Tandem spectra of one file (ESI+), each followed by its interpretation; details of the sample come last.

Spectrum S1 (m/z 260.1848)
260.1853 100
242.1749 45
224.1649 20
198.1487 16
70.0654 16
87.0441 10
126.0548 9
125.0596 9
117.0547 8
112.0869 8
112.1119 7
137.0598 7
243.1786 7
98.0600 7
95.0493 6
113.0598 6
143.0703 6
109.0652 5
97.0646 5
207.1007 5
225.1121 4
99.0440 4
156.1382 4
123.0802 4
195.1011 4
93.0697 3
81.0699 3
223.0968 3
Composition C13H26NO4+; not identified further. RT = 48 s.
Peaks:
m/z 260.1853 precursor
m/z 242.1749 C13H24NO3+ loss of H2O
m/z 224.1649 C13H22NO2+ loss of 2 H2O
m/z 198.1487 C11H20NO2+ loss of C2H6O2
m/z 156.1382 C9H18NO+ loss of C4H8O3
m/z 143.0703 C7H11O3+ loss of C6H15NO
m/z 137.0598 C8H9O2+ loss of C5H17NO2
m/z 126.0548 C6H8NO2+ loss of C7H18O2
m/z 125.0596 C7H9O2+ loss of C6H17NO2
m/z 117.0547 C5H9O3+ loss of C8H17NO
m/z 113.0598 C6H9O2+ loss of C7H17NO2
m/z 112.1119 C7H14N+ loss of C6H12O4
m/z 109.0652 C7H9O+ loss of C6H17NO3
m/z 99.0440 C5H7O2+ loss of C8H19NO2
m/z 98.0600 C5H8NO+ loss of C8H18O3
m/z 97.0646 C6H9O+ loss of C7H17NO3
m/z 95.0493 C6H7O+ loss of C7H19NO3
m/z 93.0697 C7H9+ loss of C6H17NO4
m/z 87.0441 C4H7O2+ loss of C9H19NO2
m/z 81.0699 C6H9+ loss of C7H17NO4
m/z 70.0654 C4H8N+ loss of C9H18O4

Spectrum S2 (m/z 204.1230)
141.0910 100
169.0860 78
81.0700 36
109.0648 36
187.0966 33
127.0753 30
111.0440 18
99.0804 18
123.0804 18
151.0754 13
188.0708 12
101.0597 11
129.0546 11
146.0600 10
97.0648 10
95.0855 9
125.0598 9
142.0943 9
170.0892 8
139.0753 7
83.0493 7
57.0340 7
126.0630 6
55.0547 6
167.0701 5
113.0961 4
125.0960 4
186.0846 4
Likely formula C9H14O4 ([M+NH4]+, ion C9H18NO4+). RT = 49 s.
Peaks:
m/z 187.0966 C9H15O4+ loss of NH3
m/z 169.0860 C9H13O3+ loss of H2O + NH3
m/z 151.0754 C9H11O2+ loss of 2 H2O + NH3
m/z 141.0910 C8H13O2+ loss of CH5NO2
m/z 139.0753 C8H11O2+ loss of CH7NO2
m/z 129.0546 C6H9O3+ loss of C3H9NO
m/z 127.0753 C7H11O2+ loss of C2H7NO2
m/z 125.0598 C7H9O2+ loss of C2H9NO2
m/z 111.0440 C6H7O2+ loss of C3H11NO2
m/z 109.0648 C7H9O+ loss of C2H9NO3
m/z 101.0597 C5H9O2+ loss of C4H9NO2
m/z 99.0804 C6H11O+ loss of C3H7NO3
m/z 97.0648 C6H9O+ loss of C3H9NO3
m/z 95.0855 C7H11+ loss of C2H7NO4
m/z 83.0493 C5H7O+ loss of C4H11NO3
m/z 81.0700 C6H9+ loss of C3H9NO4
m/z 57.0340 C3H5O+ loss of C6H13NO3
m/z 55.0547 C4H7+ loss of C5H11NO4

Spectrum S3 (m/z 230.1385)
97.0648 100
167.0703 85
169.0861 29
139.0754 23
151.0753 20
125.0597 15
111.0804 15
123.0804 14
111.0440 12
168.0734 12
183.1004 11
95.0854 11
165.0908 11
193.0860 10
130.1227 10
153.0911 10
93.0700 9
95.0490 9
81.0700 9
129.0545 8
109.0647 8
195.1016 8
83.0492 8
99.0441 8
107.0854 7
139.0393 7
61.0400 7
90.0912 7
Likely formula C11H16O4 ([M+NH4]+, ion C11H20NO4+). RT = 50 s.
Peaks:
m/z 195.1016 C11H15O3+ loss of H2O + NH3
m/z 183.1004 C10H15O3+ loss of CH5NO
m/z 169.0861 C9H13O3+ loss of C2H7NO
m/z 167.0703 C9H11O3+ loss of C2H9NO
m/z 165.0908 C10H13O2+ loss of CH7NO2
m/z 153.0911 C9H13O2+ loss of C2H7NO2
m/z 151.0753 C9H11O2+ loss of C2H9NO2
m/z 139.0754 C8H11O2+ loss of C3H9NO2
m/z 129.0545 C6H9O3+ loss of C5H11NO
m/z 125.0597 C7H9O2+ loss of C4H11NO2
m/z 111.0804 C7H11O+ loss of C4H9NO3
m/z 111.0440 C6H7O2+ loss of C5H13NO2
m/z 109.0647 C7H9O+ loss of C4H11NO3
m/z 107.0854 C8H11+ loss of C3H9NO4
m/z 99.0441 C5H7O2+ loss of C6H13NO2
m/z 97.0648 C6H9O+ loss of C5H11NO3
m/z 95.0854 C7H11+ loss of C4H9NO4
m/z 95.0490 C6H7O+ loss of C5H13NO3
m/z 93.0700 C7H9+ loss of C4H11NO4
m/z 83.0492 C5H7O+ loss of C6H13NO3
m/z 81.0700 C6H9+ loss of C5H11NO4

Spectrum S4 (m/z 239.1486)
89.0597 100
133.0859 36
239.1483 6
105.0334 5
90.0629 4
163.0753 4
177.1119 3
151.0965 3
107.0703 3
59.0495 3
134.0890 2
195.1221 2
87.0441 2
Composition C10H23O6+; not identified further. May be an in-source fragment. RT = 51 s.
Peaks:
m/z 239.1483 precursor
m/z 133.0859 C6H13O3+ loss of C4H10O3
m/z 105.0334 C7H5O+ loss of C3H18O5
m/z 89.0597 C4H9O2+ loss of C6H14O4

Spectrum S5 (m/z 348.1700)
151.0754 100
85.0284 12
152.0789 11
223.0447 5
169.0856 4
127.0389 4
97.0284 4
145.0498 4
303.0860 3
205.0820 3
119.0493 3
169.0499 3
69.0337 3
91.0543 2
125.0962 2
No annotation. RT = 52 s

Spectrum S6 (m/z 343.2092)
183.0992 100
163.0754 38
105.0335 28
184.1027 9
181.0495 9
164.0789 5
Composition C16H32NaO6+; not identified further. RT = 54 s.
Peaks:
m/z 183.0992 C8H16NaO3+ loss of C8H16O3
m/z 163.0754 C10H11O2+ loss of C6H21NaO4
m/z 105.0335 C7H5O+

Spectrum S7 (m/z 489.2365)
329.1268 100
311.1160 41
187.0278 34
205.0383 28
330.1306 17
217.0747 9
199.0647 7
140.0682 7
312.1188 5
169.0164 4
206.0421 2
Unassigned. RT = 54 s

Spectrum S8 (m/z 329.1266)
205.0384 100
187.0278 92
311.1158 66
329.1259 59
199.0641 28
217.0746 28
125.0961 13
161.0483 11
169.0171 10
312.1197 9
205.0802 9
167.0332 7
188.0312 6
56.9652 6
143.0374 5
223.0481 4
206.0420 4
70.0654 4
No confident match or formula. RT = 55 s

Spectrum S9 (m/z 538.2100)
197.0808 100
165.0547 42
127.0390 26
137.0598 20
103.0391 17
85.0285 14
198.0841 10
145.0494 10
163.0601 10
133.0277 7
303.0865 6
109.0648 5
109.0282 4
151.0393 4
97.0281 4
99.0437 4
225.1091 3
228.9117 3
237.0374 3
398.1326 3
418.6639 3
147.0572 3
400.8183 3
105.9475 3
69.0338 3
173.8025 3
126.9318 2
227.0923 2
Likely formula C22H32O14 ([M+NH4]+, ion C22H36NO14+). RT = 56 s.
Peaks:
m/z 197.0808 C10H13O4+
m/z 165.0547 C9H9O3+
m/z 163.0601 C6H11O5+
m/z 151.0393 C8H7O3+
m/z 145.0494 C6H9O4+
m/z 137.0598 C8H9O2+
m/z 133.0277 C8H5O2+
m/z 127.0390 C6H7O3+
m/z 109.0648 C7H9O+
m/z 109.0282 C6H5O2+
m/z 103.0391 C4H7O3+
m/z 97.0281 C5H5O2+
m/z 85.0285 C4H5O2+

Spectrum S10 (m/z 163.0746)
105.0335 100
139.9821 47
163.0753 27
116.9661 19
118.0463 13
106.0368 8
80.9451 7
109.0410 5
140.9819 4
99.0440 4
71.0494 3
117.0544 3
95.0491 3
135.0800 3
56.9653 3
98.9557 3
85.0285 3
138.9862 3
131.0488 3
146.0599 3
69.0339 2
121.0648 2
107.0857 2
Composition C10H11O2+; not identified further. RT = 56 s.
Peaks:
m/z 163.0753 precursor
m/z 105.0335 C7H5O+ loss of C3H6O
Chance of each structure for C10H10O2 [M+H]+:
Benzoylacetone, CC(=O)CC(=O)c1ccccc1 (14%)
Allyl benzoate, C=CCOC(=O)c1ccccc1 (3%)
none of these (83%)

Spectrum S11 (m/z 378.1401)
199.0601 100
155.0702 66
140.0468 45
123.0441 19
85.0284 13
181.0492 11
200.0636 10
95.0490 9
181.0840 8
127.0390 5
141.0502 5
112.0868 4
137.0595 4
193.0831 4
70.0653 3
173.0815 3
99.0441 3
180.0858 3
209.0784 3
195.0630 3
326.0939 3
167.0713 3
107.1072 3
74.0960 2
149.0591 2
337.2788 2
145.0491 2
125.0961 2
[M+NH4]+ of C15H20O10: Glucosyringic acid, COc1cc(C(=O)O)cc(OC)c1OC1OC(CO)C(O)C(O)C1O, or an isomer much like it. RT = 57 s.
Peaks:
m/z 199.0601 C9H11O5+ loss of C6H13NO5
m/z 181.0492 C9H9O4+ loss of C6H15NO6
m/z 155.0702 C8H11O3+
m/z 140.0468 C7H8O3+•
m/z 137.0595 C8H9O2+
m/z 127.0390 C6H7O3+
m/z 123.0441 C7H7O2+
m/z 95.0490 C6H7O+
m/z 85.0284 C4H5O2+
Chance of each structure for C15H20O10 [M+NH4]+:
Glucosyringic acid, COc1cc(C(=O)O)cc(OC)c1OC1OC(CO)C(O)C(O)C1O (40%)
Benzoic acid + 1O, 2MeO, O-Hex, COc1cc(C(=O)OC2OC(CO)C(O)C(O)C2O)cc(OC)c1O (12%)
none of these (48%)

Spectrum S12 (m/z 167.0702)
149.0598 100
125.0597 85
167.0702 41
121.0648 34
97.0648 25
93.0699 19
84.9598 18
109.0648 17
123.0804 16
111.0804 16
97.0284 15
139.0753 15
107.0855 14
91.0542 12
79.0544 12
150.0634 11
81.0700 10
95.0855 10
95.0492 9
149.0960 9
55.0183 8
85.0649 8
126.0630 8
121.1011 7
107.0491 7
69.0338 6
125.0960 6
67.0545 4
Composition C9H11O3+; not identified further. RT = 58 s.
Peaks:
m/z 167.0702 precursor
m/z 149.0598 C9H9O2+ loss of H2O
m/z 139.0753 C8H11O2+ loss of CO
m/z 125.0597 C7H9O2+ loss of C2H2O
m/z 121.0648 C8H9O+ loss of CH2O2
m/z 111.0804 C7H11O+ loss of C2O2
m/z 109.0648 C7H9O+ loss of C2H2O2
m/z 107.0491 C7H7O+ loss of C2H4O2
m/z 97.0648 C6H9O+ loss of C3H2O2
m/z 97.0284 C5H5O2+ loss of C4H6O
m/z 95.0855 C7H11+ loss of C2O3
m/z 95.0492 C6H7O+ loss of C3H4O2
m/z 93.0699 C7H9+ loss of C2H2O3
m/z 91.0542 C7H7+ loss of C2H4O3
m/z 85.0649 C5H9O+ loss of C4H2O2
m/z 81.0700 C6H9+ loss of C3H2O3
m/z 79.0544 C6H7+ loss of C3H4O3
m/z 69.0338 C4H5O+ loss of C5H6O2
m/z 67.0545 C5H7+ loss of C4H4O3
m/z 55.0183 C3H3O+ loss of C6H8O2

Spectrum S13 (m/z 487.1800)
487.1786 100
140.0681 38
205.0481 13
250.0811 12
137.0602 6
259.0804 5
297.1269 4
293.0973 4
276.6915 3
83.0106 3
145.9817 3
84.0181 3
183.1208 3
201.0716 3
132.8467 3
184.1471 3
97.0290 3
Not annotated. RT = 58 s

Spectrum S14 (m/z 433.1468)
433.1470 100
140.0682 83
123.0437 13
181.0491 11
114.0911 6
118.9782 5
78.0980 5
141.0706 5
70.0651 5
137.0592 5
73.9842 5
No annotation. RT = 59 s

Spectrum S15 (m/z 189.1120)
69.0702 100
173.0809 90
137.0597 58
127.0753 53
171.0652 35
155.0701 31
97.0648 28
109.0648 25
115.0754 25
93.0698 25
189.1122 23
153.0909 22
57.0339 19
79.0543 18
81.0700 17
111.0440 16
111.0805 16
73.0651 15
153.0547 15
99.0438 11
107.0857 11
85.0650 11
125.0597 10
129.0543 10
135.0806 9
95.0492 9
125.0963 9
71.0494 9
Likely formula C9H16O4 ([M+H]+, ion C9H17O4+). RT = 59 s.
Peaks:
m/z 189.1122 precursor
m/z 173.0809 C8H13O4+ loss of CH4
m/z 155.0701 C8H11O3+ loss of CH6O
m/z 153.0909 C9H13O2+ loss of 2 H2O
m/z 137.0597 C8H9O2+ loss of CH8O2
m/z 129.0543 C6H9O3+ loss of C3H8O
m/z 127.0753 C7H11O2+ loss of C2H6O2
m/z 125.0597 C7H9O2+ loss of C2H8O2
m/z 115.0754 C6H11O2+ loss of C3H6O2
m/z 111.0805 C7H11O+ loss of C2H6O3
m/z 111.0440 C6H7O2+ loss of C3H10O2
m/z 109.0648 C7H9O+ loss of C2H8O3
m/z 107.0857 C8H11+ loss of CH6O4
m/z 99.0438 C5H7O2+ loss of C4H10O2
m/z 97.0648 C6H9O+ loss of C3H8O3
m/z 95.0492 C6H7O+ loss of C3H10O3
m/z 93.0698 C7H9+ loss of C2H8O4
m/z 85.0650 C5H9O+ loss of C4H8O3
m/z 81.0700 C6H9+ loss of C3H8O4
m/z 79.0543 C6H7+ loss of C3H10O4
m/z 73.0651 C4H9O+ loss of C5H8O3
m/z 71.0494 C4H7O+ loss of C5H10O3
m/z 69.0702 C5H9+ loss of C4H8O4
m/z 57.0339 C3H5O+ loss of C6H12O3

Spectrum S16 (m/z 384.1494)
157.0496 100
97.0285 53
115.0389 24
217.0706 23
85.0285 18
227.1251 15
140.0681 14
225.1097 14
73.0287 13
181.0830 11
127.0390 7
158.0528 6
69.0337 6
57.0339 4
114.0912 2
Likely formula C14H22O11 ([M+NH4]+, ion C14H26NO11+). Likely class: Organooxygen compounds. RT = 60 s.
Peaks:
m/z 217.0706 C9H13O6+ loss of C5H13NO5
m/z 157.0496 C7H9O4+
m/z 127.0390 C6H7O3+
m/z 115.0389 C5H7O3+
m/z 97.0285 C5H5O2+
m/z 85.0285 C4H5O2+
m/z 73.0287 C3H5O2+
m/z 69.0337 C4H5O+
m/z 57.0339 C3H5O+

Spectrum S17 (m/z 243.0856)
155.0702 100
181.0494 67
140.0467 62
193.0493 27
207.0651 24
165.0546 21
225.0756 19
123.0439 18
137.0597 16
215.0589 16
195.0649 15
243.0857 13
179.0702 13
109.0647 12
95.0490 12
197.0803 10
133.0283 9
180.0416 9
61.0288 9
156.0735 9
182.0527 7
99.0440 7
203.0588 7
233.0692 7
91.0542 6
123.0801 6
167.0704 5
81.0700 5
Composition C11H15O6+; not identified further. RT = 60 s.
Peaks:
m/z 243.0857 precursor
m/z 225.0756 C11H13O5+ loss of H2O
m/z 207.0651 C11H11O4+ loss of 2 H2O
m/z 197.0803 C10H13O4+ loss of CH2O2
m/z 195.0649 C10H11O4+ loss of CH4O2
m/z 193.0493 C10H9O4+ loss of CH6O2
m/z 181.0494 C9H9O4+ loss of C2H6O2
m/z 179.0702 C10H11O3+ loss of CH2O2 + H2O
m/z 167.0704 C9H11O3+ loss of C2H4O3
m/z 165.0546 C9H9O3+ loss of C2H6O3
m/z 155.0702 C8H11O3+ loss of C3H4O3
m/z 140.0467 C7H8O3+•
m/z 137.0597 C8H9O2+ loss of C3H6O4
m/z 133.0283 C8H5O2+ loss of C3H10O4
m/z 123.0439 C7H7O2+ loss of C4H8O4
m/z 109.0647 C7H9O+ loss of C4H6O5
m/z 99.0440 C5H7O2+ loss of C6H8O4
m/z 95.0490 C6H7O+ loss of C5H8O5
m/z 91.0542 C7H7+ loss of C4H8O6
m/z 81.0700 C6H9+ loss of C5H6O6
m/z 61.0288 C2H5O2+ loss of C9H10O4

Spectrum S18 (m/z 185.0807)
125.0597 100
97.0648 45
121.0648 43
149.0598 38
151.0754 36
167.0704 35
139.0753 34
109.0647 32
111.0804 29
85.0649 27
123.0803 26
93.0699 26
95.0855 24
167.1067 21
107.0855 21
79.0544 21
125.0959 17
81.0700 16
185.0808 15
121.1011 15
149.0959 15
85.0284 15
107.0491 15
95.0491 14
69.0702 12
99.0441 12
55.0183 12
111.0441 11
Composition C9H13O4+; not identified further. RT = 61 s.
Peaks:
m/z 185.0808 precursor
m/z 167.0704 C9H11O3+ loss of H2O
m/z 149.0598 C9H9O2+ loss of 2 H2O
m/z 139.0753 C8H11O2+ loss of CH2O2
m/z 125.0597 C7H9O2+ loss of C2H4O2
m/z 121.0648 C8H9O+ loss of CH2O2 + H2O
m/z 111.0804 C7H11O+ loss of C2H2O3
m/z 111.0441 C6H7O2+ loss of C3H6O2
m/z 109.0647 C7H9O+ loss of C2H4O3
m/z 107.0855 C8H11+ loss of CH2O4
m/z 107.0491 C7H7O+ loss of C2H6O3
m/z 99.0441 C5H7O2+ loss of C4H6O2
m/z 97.0648 C6H9O+ loss of C3H4O3
m/z 95.0855 C7H11+ loss of C2H2O4
m/z 95.0491 C6H7O+ loss of C3H6O3
m/z 93.0699 C7H9+ loss of C2H4O4
m/z 85.0649 C5H9O+ loss of C4H4O3
m/z 85.0284 C4H5O2+ loss of C5H8O2
m/z 81.0700 C6H9+ loss of C3H4O4
m/z 79.0544 C6H7+ loss of C3H6O4
m/z 69.0702 C5H9+ loss of C4H4O4
m/z 55.0183 C3H3O+ loss of C6H10O3

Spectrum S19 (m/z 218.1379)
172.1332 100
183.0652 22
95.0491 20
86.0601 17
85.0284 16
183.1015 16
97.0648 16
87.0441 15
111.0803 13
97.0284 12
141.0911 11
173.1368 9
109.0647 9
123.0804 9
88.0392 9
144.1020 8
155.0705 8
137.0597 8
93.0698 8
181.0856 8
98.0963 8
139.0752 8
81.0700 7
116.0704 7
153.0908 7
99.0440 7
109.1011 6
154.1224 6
Composition C10H20NO4+; not identified further. RT = 61 s.
Peaks:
m/z 183.1015 C10H15O3+ loss of H2O + NH3
m/z 172.1332 C9H18NO2+ loss of CH2O2
m/z 155.0705 C8H11O3+ loss of C2H9NO
m/z 154.1224 C9H16NO+ loss of CH2O2 + H2O
m/z 153.0908 C9H13O2+ loss of CH7NO2
m/z 144.1020 C7H14NO2+ loss of C3H6O2
m/z 141.0911 C8H13O2+ loss of C2H7NO2
m/z 139.0752 C8H11O2+ loss of C2H9NO2
m/z 137.0597 C8H9O2+ loss of C2H11NO2
m/z 116.0704 C5H10NO2+ loss of C5H10O2
m/z 111.0803 C7H11O+ loss of C3H9NO3
m/z 109.1011 C8H13+ loss of C2H7NO4
m/z 109.0647 C7H9O+ loss of C3H11NO3
m/z 99.0440 C5H7O2+ loss of C5H13NO2
m/z 98.0963 C6H12N+ loss of C4H8O4
m/z 97.0648 C6H9O+ loss of C4H11NO3
m/z 97.0284 C5H5O2+ loss of C5H15NO2
m/z 95.0491 C6H7O+ loss of C4H13NO3
m/z 93.0698 C7H9+ loss of C3H11NO4
m/z 88.0392 C3H6NO2+ loss of C7H14O2
m/z 87.0441 C4H7O2+ loss of C6H13NO2
m/z 86.0601 C4H8NO+ loss of C6H12O3
m/z 85.0284 C4H5O2+ loss of C6H15NO2
m/z 81.0700 C6H9+ loss of C4H11NO4

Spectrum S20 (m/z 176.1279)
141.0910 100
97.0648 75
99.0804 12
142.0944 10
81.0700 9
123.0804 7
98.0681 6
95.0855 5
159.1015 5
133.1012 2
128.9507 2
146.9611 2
Likely formula C8H14O3 ([M+NH4]+, ion C8H18NO3+). RT = 62 s.
Peaks:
m/z 159.1015 C8H15O3+ loss of NH3
m/z 141.0910 C8H13O2+ loss of H2O + NH3
m/z 99.0804 C6H11O+ loss of C2H7NO2
m/z 97.0648 C6H9O+ loss of C2H9NO2
m/z 95.0855 C7H11+ loss of CH7NO3
m/z 81.0700 C6H9+ loss of C2H9NO3
Chance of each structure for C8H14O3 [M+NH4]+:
5-ethyl-5-[(1R)-1-hydroxyethyl]oxolan-2-one, CCC1(C(C)O)CCC(=O)O1 (5%)
4-ethyl-5-oxohexanoic acid, CCC(CCC(=O)O)C(C)=O (5%)
6-(1-hydroxyethyl)-5-methyloxan-2-one, CC(O)C1OC(=O)CCC1C (4%)
none of these (86%)

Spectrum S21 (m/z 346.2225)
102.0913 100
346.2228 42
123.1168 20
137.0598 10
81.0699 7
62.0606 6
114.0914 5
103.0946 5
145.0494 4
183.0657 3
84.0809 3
Likely formula C17H31NO6 ([M+H]+, ion C17H32NO6+). RT = 62 s.
Peaks:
m/z 346.2228 precursor
m/z 145.0494 C6H9O4+
m/z 137.0598 C8H9O2+
m/z 123.1168 C9H15+
m/z 114.0914 C6H12NO+
m/z 102.0913 C5H12NO+
m/z 81.0699 C6H9+
m/z 62.0606 C2H8NO+
Chance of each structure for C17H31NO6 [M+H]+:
CC1(C)CC(OC(=O)CCC(=O)OCCO)CC(C)(C)N1CCO (in silico) (16%)
CC1(C)CC(OCCOC(=O)CCC(=O)O)CC(C)(C)N1CCO (in silico) (5%)
none of these (79%)

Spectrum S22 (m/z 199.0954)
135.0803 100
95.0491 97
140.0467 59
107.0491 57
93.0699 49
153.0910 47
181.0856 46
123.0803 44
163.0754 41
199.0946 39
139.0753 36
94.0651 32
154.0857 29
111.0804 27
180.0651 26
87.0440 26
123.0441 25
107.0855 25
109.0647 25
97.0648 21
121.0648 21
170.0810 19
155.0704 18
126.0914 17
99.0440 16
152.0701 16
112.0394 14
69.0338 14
Likely formula C10H14O4 ([M+H]+, ion C10H15O4+). RT = 65 s.
Peaks:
m/z 199.0946 precursor
m/z 181.0856 C10H13O3+ loss of H2O
m/z 163.0754 C10H11O2+ loss of 2 H2O
m/z 155.0704 C8H11O3+ loss of C2H4O
m/z 153.0910 C9H13O2+ loss of CH2O2
m/z 140.0467 C7H8O3+•
m/z 139.0753 C8H11O2+ loss of C2H4O2
m/z 123.0441 C7H7O2+ loss of C3H8O2
m/z 121.0648 C8H9O+ loss of C2H6O3
m/z 111.0804 C7H11O+ loss of C3H4O3
m/z 109.0647 C7H9O+ loss of C3H6O3
m/z 107.0855 C8H11+ loss of C2H4O4
m/z 107.0491 C7H7O+ loss of C3H8O3
m/z 99.0440 C5H7O2+ loss of C5H8O2
m/z 97.0648 C6H9O+ loss of C4H6O3
m/z 95.0491 C6H7O+ loss of C4H8O3
m/z 93.0699 C7H9+ loss of C3H6O4
m/z 87.0440 C4H7O2+ loss of C6H8O2
m/z 69.0338 C4H5O+ loss of C6H10O3

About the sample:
Species: Homo sapiens
Instrument: Q Exactive
Sample: method: C18 reverse phase, positive ESI, Q Exactive; extract: ethanol-water (9:1); time: day 4; material: oral cavity swab
